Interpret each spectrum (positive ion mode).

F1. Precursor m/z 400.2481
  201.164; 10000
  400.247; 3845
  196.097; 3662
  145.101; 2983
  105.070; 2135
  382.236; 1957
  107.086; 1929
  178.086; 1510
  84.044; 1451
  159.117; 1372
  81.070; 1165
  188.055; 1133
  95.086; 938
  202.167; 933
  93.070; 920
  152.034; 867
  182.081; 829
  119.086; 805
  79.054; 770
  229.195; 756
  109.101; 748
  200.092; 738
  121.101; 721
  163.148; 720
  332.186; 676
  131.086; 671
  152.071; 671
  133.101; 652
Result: C24H33NO4, [M+H]+: Altersetin or an isomer (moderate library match). CC=CC=CC1C=CC2CC(C)CCC2C1(C)C(O)=C1C(=O)C(C(C)O)N=C1O The spectrum does not separate it from CC=CC=CC1C=CC2CC(C)CCC2C1(C)C(=O)c1c(O)[nH]c(C(C)O)c1O. tR 469 s.
Peak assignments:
  79.054 C6H7+
  81.070 C6H9+
  84.044 C4H6NO+
  93.070 C7H9+
  95.086 C7H11+
  105.070 C8H9+
  107.086 C8H11+
  109.101 C8H13+
  119.086 C9H11+
  131.086 C10H11+
  145.101 C11H13+
  152.034 C7H6NO3+
  152.071 C8H10NO2+
  159.117 C12H15+
  163.148 C12H19+
  178.086 C10H12NO2+
  182.081 C9H12NO3+
  196.097 C10H14NO3+
  201.164 C15H21+
  332.186 C19H26NO4+
  400.247 C24H34NO4+ precursor

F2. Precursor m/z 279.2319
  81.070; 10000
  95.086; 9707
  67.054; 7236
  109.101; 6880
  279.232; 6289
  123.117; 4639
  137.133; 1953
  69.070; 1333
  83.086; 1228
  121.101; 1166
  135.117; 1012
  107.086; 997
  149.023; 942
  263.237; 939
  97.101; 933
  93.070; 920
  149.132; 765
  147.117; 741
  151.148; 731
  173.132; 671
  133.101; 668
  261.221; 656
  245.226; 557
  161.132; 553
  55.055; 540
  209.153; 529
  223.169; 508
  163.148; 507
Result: Composition C18H31O2+; not identified further. Class: Fatty Acyls. tR 469 s.
Peak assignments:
  55.055 C4H7+
  67.054 C5H7+
  69.070 C5H9+
  81.070 C6H9+
  83.086 C6H11+
  93.070 C7H9+
  95.086 C7H11+
  97.101 C7H13+
  107.086 C8H11+
  109.101 C8H13+
  135.117 C10H15+
  137.133 C10H17+
  147.117 C11H15+
  149.132 C11H17+
  151.148 C11H19+
  161.132 C12H17+
  163.148 C12H19+
  209.153 C13H21O2+
  223.169 C14H23O2+
  261.221 C18H29O+
  279.232 C18H31O2+ precursor

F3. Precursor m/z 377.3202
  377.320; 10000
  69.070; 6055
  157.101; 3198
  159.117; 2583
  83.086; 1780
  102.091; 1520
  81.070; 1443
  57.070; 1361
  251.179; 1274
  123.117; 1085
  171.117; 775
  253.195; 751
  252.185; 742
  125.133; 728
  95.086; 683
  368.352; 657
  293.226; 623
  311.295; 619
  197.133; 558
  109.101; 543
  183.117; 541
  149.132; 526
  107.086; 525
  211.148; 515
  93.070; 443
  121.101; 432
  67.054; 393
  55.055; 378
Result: Composition C28H41+; not identified further. tR 470 s.
Candidates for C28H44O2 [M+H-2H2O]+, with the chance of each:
  CC1=C(C=CC2=CCCC3(C)C2CCC3C(C)C=CC(C)C(C)C)CC(O)CC1O 6%
  CC(C)C(C)C=CC(C)C1CCC2C3=C(CCC21C)C1(C)CCC(O)CC1(O)C=C3 (in silico) 5%
  not listed 89%
Peak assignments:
  55.055 C4H7+
  57.070 C4H9+
  67.054 C5H7+
  69.070 C5H9+
  81.070 C6H9+
  83.086 C6H11+
  93.070 C7H9+
  95.086 C7H11+
  107.086 C8H11+
  109.101 C8H13+
  125.133 C9H17+
  149.132 C11H17+
  157.101 C12H13+
  159.117 C12H15+
  171.117 C13H15+
  183.117 C14H15+
  197.133 C15H17+
  211.148 C16H19+
  251.179 C19H23+
  253.195 C19H25+
  293.226 C22H29+
  377.320 C28H41+ precursor

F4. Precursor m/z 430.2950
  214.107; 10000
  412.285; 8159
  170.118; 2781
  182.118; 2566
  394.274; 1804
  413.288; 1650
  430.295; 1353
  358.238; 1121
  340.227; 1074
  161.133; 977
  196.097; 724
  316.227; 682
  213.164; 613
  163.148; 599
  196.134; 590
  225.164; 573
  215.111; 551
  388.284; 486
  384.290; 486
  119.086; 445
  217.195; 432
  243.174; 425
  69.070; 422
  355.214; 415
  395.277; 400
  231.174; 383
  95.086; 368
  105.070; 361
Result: Level 2: C26H39NO4 | [M+H]+ | CCC(C)c1c(O)c(C(=O)C2C3C(C)CC(C)CC3C=CC2C2(C)OC2C)c(O)n1C No standard was run, so an isomer is possible. tR 472 s.
Peak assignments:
  69.070 C5H9+
  95.086 C7H11+
  105.070 C8H9+
  119.086 C9H11+
  161.133 C12H17+
  163.148 C12H19+
  170.118 C9H16NO2+ (*c1c(O)c(C(C)CC)n(C)c1O)
  182.118 C10H16NO2+
  196.097 C10H14NO3+ (*C(=O)c1c(O)c(C(C)CC)n(C)c1O)
  196.134 C11H18NO2+
  213.164 C16H21+
  214.107 C10H16NO4+
  217.195 C16H25+
  225.164 C17H21+
  231.174 C16H23O+
  243.174 C17H23O+
  316.227 C20H30NO2+
  340.227 C22H30NO2+
  358.238 C22H32NO3+ (*C1C=CC2CC(C)CC(C)C2C1C(=O)c1c(O)c(C(C)CC)n(C)c1O)
  384.290 C25H38NO2+
  388.284 C24H38NO3+
  394.274 C26H36NO2+
  412.285 C26H38NO3+
  430.295 C26H40NO4+ precursor

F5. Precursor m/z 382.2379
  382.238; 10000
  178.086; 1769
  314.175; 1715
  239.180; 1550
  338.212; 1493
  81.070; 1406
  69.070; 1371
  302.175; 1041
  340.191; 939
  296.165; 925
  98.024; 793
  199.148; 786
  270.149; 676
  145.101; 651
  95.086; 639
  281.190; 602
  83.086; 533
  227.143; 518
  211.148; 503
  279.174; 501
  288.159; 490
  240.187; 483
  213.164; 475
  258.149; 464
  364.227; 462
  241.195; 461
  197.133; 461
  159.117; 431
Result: Composition C24H32NO3+; not identified further. tR 473 s.
Peak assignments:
  69.070 C5H9+
  81.070 C6H9+
  83.086 C6H11+
  95.086 C7H11+
  98.024 C4H4NO2+
  145.101 C11H13+
  159.117 C12H15+
  178.086 C10H12NO2+
  197.133 C15H17+
  199.148 C15H19+
  211.148 C16H19+
  213.164 C16H21+
  227.143 C16H19O+
  239.180 C18H23+
  240.187 C18H24+•
  241.195 C18H25+
  258.149 C16H20NO2+
  270.149 C17H20NO2+
  279.174 C20H23O+
  281.190 C20H25O+
  288.159 C17H22NO3+
  296.165 C19H22NO2+
  302.175 C18H24NO3+
  314.175 C19H24NO3+
  338.212 C22H28NO2+
  340.191 C21H26NO3+
  364.227 C24H30NO2+
  382.238 C24H32NO3+ precursor

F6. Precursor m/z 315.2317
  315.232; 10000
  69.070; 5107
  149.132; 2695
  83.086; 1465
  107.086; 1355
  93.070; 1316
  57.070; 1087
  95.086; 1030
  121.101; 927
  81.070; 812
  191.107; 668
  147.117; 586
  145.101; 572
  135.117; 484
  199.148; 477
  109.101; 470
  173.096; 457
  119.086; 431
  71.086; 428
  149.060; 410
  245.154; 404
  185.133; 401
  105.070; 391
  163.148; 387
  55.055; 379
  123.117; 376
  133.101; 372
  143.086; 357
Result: Composition C21H31O2+; not identified further. tR 474 s.
Peak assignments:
  55.055 C4H7+
  57.070 C4H9+
  69.070 C5H9+
  71.086 C5H11+
  81.070 C6H9+
  83.086 C6H11+
  93.070 C7H9+
  95.086 C7H11+
  105.070 C8H9+
  107.086 C8H11+
  109.101 C8H13+
  119.086 C9H11+
  135.117 C10H15+
  143.086 C11H11+
  145.101 C11H13+
  147.117 C11H15+
  149.060 C9H9O2+
  149.132 C11H17+
  163.148 C12H19+
  173.096 C12H13O+
  185.133 C14H17+
  191.107 C12H15O2+
  199.148 C15H19+
  245.154 C16H21O2+
  315.232 C21H31O2+ precursor

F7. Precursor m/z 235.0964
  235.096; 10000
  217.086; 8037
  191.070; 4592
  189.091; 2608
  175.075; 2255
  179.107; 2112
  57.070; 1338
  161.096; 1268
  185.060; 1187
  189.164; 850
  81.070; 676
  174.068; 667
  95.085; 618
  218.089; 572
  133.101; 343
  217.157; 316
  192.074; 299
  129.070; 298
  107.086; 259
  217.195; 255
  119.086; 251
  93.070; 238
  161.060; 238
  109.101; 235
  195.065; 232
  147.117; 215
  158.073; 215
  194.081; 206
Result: Ion C13H15O4+, likely [M+H]+ of C13H14O4; structure open. tR 474 s.
Peak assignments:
  57.070 C4H9+
  81.070 C6H9+
  95.085 C7H11+
  161.096 C11H13O+
  175.075 C11H11O2+
  179.107 C11H15O2+
  185.060 C12H9O2+
  189.091 C12H13O2+
  191.070 C11H11O3+
  217.086 C13H13O3+
  235.096 C13H15O4+ precursor

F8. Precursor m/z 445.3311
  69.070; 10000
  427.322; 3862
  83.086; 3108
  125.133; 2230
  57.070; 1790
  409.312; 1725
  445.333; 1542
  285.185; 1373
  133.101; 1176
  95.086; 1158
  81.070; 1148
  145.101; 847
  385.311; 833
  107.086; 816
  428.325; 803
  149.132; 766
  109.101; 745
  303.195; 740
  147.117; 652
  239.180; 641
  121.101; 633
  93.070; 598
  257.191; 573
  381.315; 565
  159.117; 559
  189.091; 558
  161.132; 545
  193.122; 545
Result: Ion C28H45O4+, likely [M+H]+ of C28H44O4; structure open. tR 475 s.
Candidates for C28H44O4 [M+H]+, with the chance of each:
  3beta,5alpha,9alpha-trihydroxyergosta-7,22-dien-6-one, CC(C)C(C)C=CC(C)C1CCC2C3=CC(=O)C4(O)CC(O)CCC4(C)C3(O)CCC21C 33%
  CC(C)C(C)C=CC(C)C1CCC2C3(CCC12C)CC(=O)C1(O)CC(O)CCC1(C)C3=O 8%
  CC(C)C(C)C=CC(C)C1CCC2C1(C)CCC1C23OOC2(C=C3O)CC(O)CCC12C 7%
  5,9-Epidioxy-3-hydroxyergost-7-en-6-one, CC(C)C(C)CCC(C)C1CCC2C3=CC(=O)C45CC(O)CCC4(C)C3(CCC21C)OO5 3%
  not listed 49%
Peak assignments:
  57.070 C4H9+
  69.070 C5H9+
  81.070 C6H9+
  83.086 C6H11+
  93.070 C7H9+
  95.086 C7H11+
  107.086 C8H11+
  109.101 C8H13+
  125.133 C9H17+
  145.101 C11H13+
  147.117 C11H15+
  149.132 C11H17+
  159.117 C12H15+
  161.132 C12H17+
  189.091 C12H13O2+
  193.122 C12H17O2+
  239.180 C18H23+
  257.191 C18H25O+
  285.185 C19H25O2+
  303.195 C19H27O3+
  381.315 C27H41O+
  385.311 C26H41O2+
  427.322 C28H43O3+
  445.333 C28H45O4+ precursor

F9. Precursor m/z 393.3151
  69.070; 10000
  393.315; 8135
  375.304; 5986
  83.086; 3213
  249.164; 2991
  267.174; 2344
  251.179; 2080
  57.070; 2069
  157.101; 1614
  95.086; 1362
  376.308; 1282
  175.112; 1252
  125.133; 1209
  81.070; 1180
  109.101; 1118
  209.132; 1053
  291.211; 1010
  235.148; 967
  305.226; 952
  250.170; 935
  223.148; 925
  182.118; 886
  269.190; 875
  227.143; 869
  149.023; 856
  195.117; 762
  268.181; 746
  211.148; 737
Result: Composition C28H41O+; not identified further. tR 476 s.
Peak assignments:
  57.070 C4H9+
  69.070 C5H9+
  81.070 C6H9+
  83.086 C6H11+
  95.086 C7H11+
  109.101 C8H13+
  125.133 C9H17+
  157.101 C12H13+
  175.112 C12H15O+
  195.117 C15H15+
  209.132 C16H17+
  211.148 C16H19+
  223.148 C17H19+
  227.143 C16H19O+
  235.148 C18H19+
  249.164 C19H21+
  251.179 C19H23+
  267.174 C19H23O+
  269.190 C19H25O+
  291.211 C22H27+
  305.226 C23H29+
  375.304 C28H39+
  393.315 C28H41O+ precursor

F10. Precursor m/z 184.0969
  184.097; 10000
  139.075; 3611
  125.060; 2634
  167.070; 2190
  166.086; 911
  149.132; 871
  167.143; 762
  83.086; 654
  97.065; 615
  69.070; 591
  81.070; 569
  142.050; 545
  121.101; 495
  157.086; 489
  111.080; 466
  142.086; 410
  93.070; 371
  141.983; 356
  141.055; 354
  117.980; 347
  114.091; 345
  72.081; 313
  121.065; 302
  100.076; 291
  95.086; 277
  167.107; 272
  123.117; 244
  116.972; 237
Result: Composition C9H14NO3+; not identified further. tR 476 s.
Peak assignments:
  69.070 C5H9+
  72.081 C4H10N+
  81.070 C6H9+
  83.086 C6H11+
  93.070 C7H9+
  95.086 C7H11+
  97.065 C6H9O+
  100.076 C5H10NO+
  111.080 C7H11O+
  114.091 C6H12NO+
  121.065 C8H9O+
  125.060 C7H9O2+
  139.075 C8H11O2+
  141.055 C7H9O3+
  142.050 C6H8NO3+
  142.086 C7H12NO2+
  157.086 C8H13O3+
  166.086 C9H12NO2+
  167.070 C9H11O3+
  184.097 C9H14NO3+ precursor

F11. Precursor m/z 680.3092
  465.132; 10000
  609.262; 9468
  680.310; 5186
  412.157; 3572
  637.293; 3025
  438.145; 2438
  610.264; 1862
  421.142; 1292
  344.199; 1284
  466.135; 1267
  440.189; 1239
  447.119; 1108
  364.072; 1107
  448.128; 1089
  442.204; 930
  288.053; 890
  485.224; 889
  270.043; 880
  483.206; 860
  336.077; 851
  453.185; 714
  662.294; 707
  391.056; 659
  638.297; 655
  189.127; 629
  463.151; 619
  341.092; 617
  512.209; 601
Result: No confident match or formula. tR 478 s.

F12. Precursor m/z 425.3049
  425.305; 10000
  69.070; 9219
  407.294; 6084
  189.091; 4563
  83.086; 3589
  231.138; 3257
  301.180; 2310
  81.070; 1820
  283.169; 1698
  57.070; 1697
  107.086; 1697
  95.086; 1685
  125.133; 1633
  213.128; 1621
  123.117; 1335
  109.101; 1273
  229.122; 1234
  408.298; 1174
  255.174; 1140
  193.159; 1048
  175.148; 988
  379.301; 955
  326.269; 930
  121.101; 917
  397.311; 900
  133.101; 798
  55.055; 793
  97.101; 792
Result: Composition C28H41O3+; not identified further. tR 478 s.
Peak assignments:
  55.055 C4H7+
  57.070 C4H9+
  69.070 C5H9+
  81.070 C6H9+
  83.086 C6H11+
  95.086 C7H11+
  97.101 C7H13+
  107.086 C8H11+
  109.101 C8H13+
  125.133 C9H17+
  175.148 C13H19+
  189.091 C12H13O2+
  193.159 C13H21O+
  213.128 C15H17O+
  229.122 C15H17O2+
  231.138 C15H19O2+
  255.174 C18H23O+
  283.169 C19H23O2+
  301.180 C19H25O3+
  379.301 C27H39O+
  397.311 C27H41O2+
  407.294 C28H39O2+
  425.305 C28H41O3+ precursor

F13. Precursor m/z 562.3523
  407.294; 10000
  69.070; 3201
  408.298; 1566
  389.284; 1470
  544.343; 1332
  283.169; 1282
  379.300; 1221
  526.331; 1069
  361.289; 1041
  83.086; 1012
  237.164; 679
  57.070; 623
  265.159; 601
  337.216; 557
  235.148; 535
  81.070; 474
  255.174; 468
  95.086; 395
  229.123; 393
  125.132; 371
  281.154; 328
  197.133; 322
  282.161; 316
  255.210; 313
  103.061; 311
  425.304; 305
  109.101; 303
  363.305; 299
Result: Precursor ion composition C35H48NO5+; no structure assigned. tR 478 s.
Peak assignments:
  57.070 C4H9+
  69.070 C5H9+
  81.070 C6H9+
  83.086 C6H11+
  235.148 C18H19+
  237.164 C18H21+
  255.174 C18H23O+
  265.159 C19H21O+
  283.169 C19H23O2+
  337.216 C23H29O2+
  361.289 C27H37+
  379.300 C27H39O+
  389.284 C28H37O+
  407.294 C28H39O2+
  526.331 C35H44NO3+
  544.343 C35H46NO4+

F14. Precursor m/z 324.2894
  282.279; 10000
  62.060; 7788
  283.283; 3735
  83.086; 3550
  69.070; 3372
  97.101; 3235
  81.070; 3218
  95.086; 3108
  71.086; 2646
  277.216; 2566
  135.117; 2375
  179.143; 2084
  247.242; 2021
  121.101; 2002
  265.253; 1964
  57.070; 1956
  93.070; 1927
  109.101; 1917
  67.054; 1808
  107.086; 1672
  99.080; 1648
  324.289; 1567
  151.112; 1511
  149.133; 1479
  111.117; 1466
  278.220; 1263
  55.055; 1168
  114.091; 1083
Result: NAE 18:2, C20H37NO2, [M+H]+; N-acylethanolamine by its class-specific fragments. The chain is known only by its carbons and double bonds. tR 479 s.
Peak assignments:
  55.055 C4H7+
  57.070 C4H9+
  62.060 C2H8NO+
  67.054 C5H7+
  69.070 C5H9+
  71.086 C5H11+
  81.070 C6H9+
  83.086 C6H11+
  93.070 C7H9+
  95.086 C7H11+
  97.101 C7H13+
  99.080 C6H11O+
  107.086 C8H11+
  109.101 C8H13+
  111.117 C8H15+
  114.091 C6H12NO+
  135.117 C10H15+
  149.133 C11H17+
  151.112 C10H15O+
  179.143 C12H19O+
  247.242 C18H31+
  265.253 C18H33O+
  282.279 C18H36NO+
  324.289 C20H38NO2+ precursor

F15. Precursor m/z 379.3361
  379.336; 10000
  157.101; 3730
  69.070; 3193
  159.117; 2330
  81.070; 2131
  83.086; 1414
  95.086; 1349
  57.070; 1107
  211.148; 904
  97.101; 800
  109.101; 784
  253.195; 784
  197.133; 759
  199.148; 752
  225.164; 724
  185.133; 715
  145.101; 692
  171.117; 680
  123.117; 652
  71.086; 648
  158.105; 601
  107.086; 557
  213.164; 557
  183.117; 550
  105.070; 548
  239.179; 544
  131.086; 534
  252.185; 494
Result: Composition C28H43+; not identified further. tR 480 s.
Peak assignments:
  57.070 C4H9+
  69.070 C5H9+
  71.086 C5H11+
  81.070 C6H9+
  83.086 C6H11+
  95.086 C7H11+
  97.101 C7H13+
  105.070 C8H9+
  107.086 C8H11+
  109.101 C8H13+
  131.086 C10H11+
  145.101 C11H13+
  157.101 C12H13+
  159.117 C12H15+
  171.117 C13H15+
  183.117 C14H15+
  185.133 C14H17+
  197.133 C15H17+
  199.148 C15H19+
  211.148 C16H19+
  213.164 C16H21+
  225.164 C17H21+
  239.179 C18H23+
  253.195 C19H25+
  379.336 C28H43+ precursor

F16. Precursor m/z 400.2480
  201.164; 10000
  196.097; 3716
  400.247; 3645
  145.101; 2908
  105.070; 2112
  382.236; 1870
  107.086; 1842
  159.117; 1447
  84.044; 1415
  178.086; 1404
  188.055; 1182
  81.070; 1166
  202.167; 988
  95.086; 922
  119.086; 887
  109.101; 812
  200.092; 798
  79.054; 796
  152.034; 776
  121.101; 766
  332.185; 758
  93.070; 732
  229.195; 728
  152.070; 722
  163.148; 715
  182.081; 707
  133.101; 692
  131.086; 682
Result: C24H33NO4, [M+H]+: Altersetin or an isomer (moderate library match). CC=CC=CC1C=CC2CC(C)CCC2C1(C)C(O)=C1C(=O)C(C(C)O)N=C1O Alternative with the same formula: CC=CC=CC1C=CC2CC(C)CCC2C1(C)C(=O)c1c(O)[nH]c(C(C)O)c1O. (Pyrrolines). tR 480 s.
Peak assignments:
  79.054 C6H7+
  81.070 C6H9+
  84.044 C4H6NO+
  93.070 C7H9+
  95.086 C7H11+
  105.070 C8H9+
  107.086 C8H11+
  109.101 C8H13+
  119.086 C9H11+
  131.086 C10H11+
  145.101 C11H13+
  152.034 C7H6NO3+
  152.070 C8H10NO2+
  159.117 C12H15+
  163.148 C12H19+
  178.086 C10H12NO2+
  182.081 C9H12NO3+
  196.097 C10H14NO3+
  201.164 C15H21+
  332.185 C19H26NO4+
  400.247 C24H34NO4+ precursor

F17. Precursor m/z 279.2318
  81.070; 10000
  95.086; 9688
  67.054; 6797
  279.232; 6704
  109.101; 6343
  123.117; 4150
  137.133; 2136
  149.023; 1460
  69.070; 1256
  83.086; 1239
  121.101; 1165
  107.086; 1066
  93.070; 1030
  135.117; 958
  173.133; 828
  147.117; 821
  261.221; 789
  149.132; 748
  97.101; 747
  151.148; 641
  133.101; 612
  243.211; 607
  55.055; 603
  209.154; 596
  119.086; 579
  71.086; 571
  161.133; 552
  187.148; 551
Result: Composition C18H31O2+; not identified further. tR 480 s.
Peak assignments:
  55.055 C4H7+
  67.054 C5H7+
  69.070 C5H9+
  71.086 C5H11+
  81.070 C6H9+
  83.086 C6H11+
  93.070 C7H9+
  95.086 C7H11+
  97.101 C7H13+
  107.086 C8H11+
  109.101 C8H13+
  119.086 C9H11+
  135.117 C10H15+
  137.133 C10H17+
  147.117 C11H15+
  149.132 C11H17+
  151.148 C11H19+
  161.133 C12H17+
  209.154 C13H21O2+
  243.211 C18H27+
  261.221 C18H29O+
  279.232 C18H31O2+ precursor

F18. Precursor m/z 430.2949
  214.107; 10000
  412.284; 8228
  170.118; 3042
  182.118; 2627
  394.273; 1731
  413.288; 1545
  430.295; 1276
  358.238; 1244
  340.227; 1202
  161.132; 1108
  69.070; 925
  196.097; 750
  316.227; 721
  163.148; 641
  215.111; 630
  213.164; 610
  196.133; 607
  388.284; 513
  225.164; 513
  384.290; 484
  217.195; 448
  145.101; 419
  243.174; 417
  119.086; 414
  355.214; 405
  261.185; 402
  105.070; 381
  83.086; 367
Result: Level 2: C26H39NO4 | [M+H]+ | CCC(C)c1c(O)c(C(=O)C2C3C(C)CC(C)CC3C=CC2C2(C)OC2C)c(O)n1C. tR 482 s.
Peak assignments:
  69.070 C5H9+
  105.070 C8H9+
  119.086 C9H11+
  145.101 C11H13+
  161.132 C12H17+
  163.148 C12H19+
  170.118 C9H16NO2+ (*c1c(O)c(C(C)CC)n(C)c1O)
  182.118 C10H16NO2+
  196.097 C10H14NO3+ (*C(=O)c1c(O)c(C(C)CC)n(C)c1O)
  196.133 C11H18NO2+
  213.164 C16H21+
  214.107 C10H16NO4+
  217.195 C16H25+
  225.164 C17H21+
  243.174 C17H23O+
  261.185 C17H25O2+ (*C(=O)C1C2C(C)CC(C)CC2C=CC1C1(C)OC1C)
  316.227 C20H30NO2+
  340.227 C22H30NO2+
  358.238 C22H32NO3+ (*C1C=CC2CC(C)CC(C)C2C1C(=O)c1c(O)c(C(C)CC)n(C)c1O)
  384.290 C25H38NO2+
  388.284 C24H38NO3+
  394.273 C26H36NO2+
  412.284 C26H38NO3+
  430.295 C26H40NO4+ precursor

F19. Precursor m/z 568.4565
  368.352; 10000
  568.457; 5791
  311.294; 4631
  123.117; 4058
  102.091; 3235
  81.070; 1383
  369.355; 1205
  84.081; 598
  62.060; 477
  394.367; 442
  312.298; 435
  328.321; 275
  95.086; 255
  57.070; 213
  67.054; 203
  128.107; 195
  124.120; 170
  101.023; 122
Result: Ion C33H62NO6+, likely [M+H]+ of C33H61NO6; structure open. tR 483 s.
Candidates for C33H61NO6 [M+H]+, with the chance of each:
  CCCCCCCCCCCCCCCCCC(=O)OCCN1C(C)(C)CC(OC(=O)CCC(=O)O)CC1(C)C (in silico) 22%
  not listed 78%
Peak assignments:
  62.060 C2H8NO+
  81.070 C6H9+
  84.081 C5H10N+
  102.091 C5H12NO+
  311.294 C20H39O2+
  368.352 C23H46NO2+
  394.367 C25H48NO2+
  568.457 C33H62NO6+ precursor

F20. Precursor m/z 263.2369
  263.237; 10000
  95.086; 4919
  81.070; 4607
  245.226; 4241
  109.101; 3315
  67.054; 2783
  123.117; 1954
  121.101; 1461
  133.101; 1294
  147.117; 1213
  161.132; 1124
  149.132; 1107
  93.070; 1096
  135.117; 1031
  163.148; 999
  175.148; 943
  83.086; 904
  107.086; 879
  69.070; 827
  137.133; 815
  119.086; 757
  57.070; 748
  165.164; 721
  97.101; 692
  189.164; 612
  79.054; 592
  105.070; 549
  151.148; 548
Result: Composition C18H31O+; not identified further. Class: Fatty Acyls. tR 483 s.
Peak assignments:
  57.070 C4H9+
  67.054 C5H7+
  69.070 C5H9+
  79.054 C6H7+
  81.070 C6H9+
  83.086 C6H11+
  93.070 C7H9+
  95.086 C7H11+
  97.101 C7H13+
  105.070 C8H9+
  107.086 C8H11+
  109.101 C8H13+
  119.086 C9H11+
  135.117 C10H15+
  137.133 C10H17+
  147.117 C11H15+
  149.132 C11H17+
  151.148 C11H19+
  161.132 C12H17+
  163.148 C12H19+
  165.164 C12H21+
  175.148 C13H19+
  189.164 C14H21+
  245.226 C18H29+
  263.237 C18H31O+ precursor

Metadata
Sample origin: Alternaria
MS platform: Q Exactive
Time: 3 weeks
Material: fungal culture extract
Extract: ethyl acetate
Method: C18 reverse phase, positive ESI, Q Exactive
Project: Chemical and Genetic Fungal Diversity
